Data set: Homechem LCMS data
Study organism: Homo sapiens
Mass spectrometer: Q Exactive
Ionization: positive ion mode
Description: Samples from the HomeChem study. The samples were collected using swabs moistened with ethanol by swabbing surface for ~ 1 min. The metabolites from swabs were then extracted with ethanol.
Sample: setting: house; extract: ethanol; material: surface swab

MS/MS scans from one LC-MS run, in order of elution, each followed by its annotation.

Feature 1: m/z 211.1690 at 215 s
abundant (> 20 %): 95.085 [C7H11+] / 107.085 [C8H11+] / 109.101 [C8H13+] / 119.085 / 133.101 [C10H13+ loss of C3H10O2] / 135.117 [C10H15+ loss of C3H8O2] / 175.148 [C13H19+ loss of 2 H2O] / 193.159 [C13H21O+ loss of H2O]
less abundant (5–20 %): 81.070 [C6H9+] / 137.096 [C9H13O+ loss of C4H10O]
Identity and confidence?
Ion formula C13H23O2+; adduct and structure open.

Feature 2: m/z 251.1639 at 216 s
abundant (> 20 %): 93.070 [C7H9+] / 99.044 [C5H7O2+] / 107.085 [C8H11+] / 109.065 [C7H9O+] / 123.080 / 135.080 / 145.101 [C11H13+] / 175.112 [C12H15O+ loss of C3H8O2] / 233.153 [C15H21O2+ loss of H2O] / 251.163 [C15H23O3+ (precursor)]
Best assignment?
Likely formula C15H22O3 ([M+H]+, ion C15H23O3+).

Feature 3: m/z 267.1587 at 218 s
abundant (> 20 %): 95.085 [C7H11+] / 99.044 [C5H7O2+] / 105.070 [C8H9+] / 107.085 [C8H11+] / 119.085 [C9H11+] / 189.127 [C13H17O+ loss of C2H6O3] / 191.106 [C12H15O2+ loss of C3H8O2] / 209.117 [C12H17O3+ loss of C3H6O] / 249.148 [C15H21O3+ loss of H2O] / 267.158 [C15H23O4+ (precursor)]
Identity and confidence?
Ion formula C15H23O4+; adduct and structure open.

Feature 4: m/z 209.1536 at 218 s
abundant (> 20 %): 93.070 [C7H9+] / 107.085 [C8H11+] / 121.065 [C8H9O+ loss of C5H12O] / 121.101 / 123.080 / 133.101 [C10H13+ loss of C3H8O2] / 149.060 / 151.112 [C10H15O+ loss of C3H6O] / 191.143 [C13H19O+ loss of H2O] / 209.153 [C13H21O2+ (precursor)]
Which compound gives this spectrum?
Ion formula C13H21O2+; adduct and structure open.

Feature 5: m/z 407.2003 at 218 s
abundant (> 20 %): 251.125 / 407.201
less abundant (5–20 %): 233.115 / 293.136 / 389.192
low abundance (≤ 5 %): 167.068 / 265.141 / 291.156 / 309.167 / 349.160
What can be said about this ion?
No confident match or formula.

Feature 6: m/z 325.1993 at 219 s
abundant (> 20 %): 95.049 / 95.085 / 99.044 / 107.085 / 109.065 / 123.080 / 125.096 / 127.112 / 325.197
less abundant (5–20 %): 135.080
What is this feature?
No annotation.

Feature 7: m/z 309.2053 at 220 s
abundant (> 20 %): 99.044 [C5H7O2+] / 107.085 [C8H11+] / 109.065 [C7H9O+] / 123.080 / 125.096 / 127.112 [C8H15O+] / 163.112 [C11H15O+] / 205.122 [C13H17O2+] / 291.195 [C18H27O3+ loss of H2O] / 309.204 [C18H29O4+ (precursor)]
What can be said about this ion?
Ion formula C18H29O4+; adduct and structure open.

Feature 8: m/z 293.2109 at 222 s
abundant (> 20 %): 107.085 [C8H11+] / 123.080 / 125.096 / 127.112 [C8H15O+] / 147.117 [C11H15+] / 149.096 [C10H13O+] / 165.127 [C11H17O+] / 189.127 [C13H17O+] / 275.200 [C18H27O2+ loss of H2O] / 293.211 [C18H29O3+ (precursor)]
Identity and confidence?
Ion formula C18H29O3+; adduct and structure open.
